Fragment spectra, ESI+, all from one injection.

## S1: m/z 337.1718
Major: 60.0556,70.0651 [C4H8N+],72.0808 [C4H10N+],114.1025 [C5H12N3+],337.1719 [precursor]. Minor: 84.0807 [C5H10N+],97.0760 [C5H9N2+],112.0869 [C5H10N3+],122.9244,130.0974 [C5H12N3O+],173.1401 [C7H17N4O+ loss of C5H8O6],175.1191 [C6H15N4O2+ loss of C6H10O5],257.1608 [C11H21N4O3+ loss of CH4O4],319.1614 [C12H23N4O6+ loss of H2O].
-> Likely formula C12H24N4O7 ([M+H]+, ion C12H25N4O7+).
Structure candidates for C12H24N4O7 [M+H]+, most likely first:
22% N2-Fructopyranosylarginine, N=C(N)NCCCC(NCC1(O)OCC(O)C(O)C1O)C(=O)O
9% NC(N)=NCCCC(NCC(=O)C(O)C(O)C(O)CO)C(=O)O
5% NC(N)=NCCCC(NC1C(O)OC(CO)C(O)C1O)C(=O)O
64% other

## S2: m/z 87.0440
Major: 45.0335 [C2H5O+ loss of C2H2O],55.9837,87.0441 [precursor].
-> Composition C4H7O2+; not identified further. Another ion of the same compound would help confirm this.

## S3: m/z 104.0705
Major: 45.0335 [C2H5O+ loss of C2H5NO],60.0807 [C3H10N+ loss of CO2]. Minor: 43.0178,44.0493,58.0650 [C3H8N+ loss of CH2O2],59.0729,69.0337 [C4H5O+ loss of H2O + NH3],86.0600 [C4H8NO+ loss of H2O],87.0440 [C4H7O2+ loss of NH3],104.0705 [precursor].
-> Likely formula C4H9NO2 ([M+H]+, ion C4H10NO2+).
Structure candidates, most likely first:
10% 3-aminoisobutanoic acid, CC(CN)C(=O)O as [M+H]+
6% carboxy(trimethyl)azanium, C[N+](C)(C)C(=O)O as [M]+
4% gamma-Aminobutyric acid, NCCCC(=O)O as [M+H]+
80% other
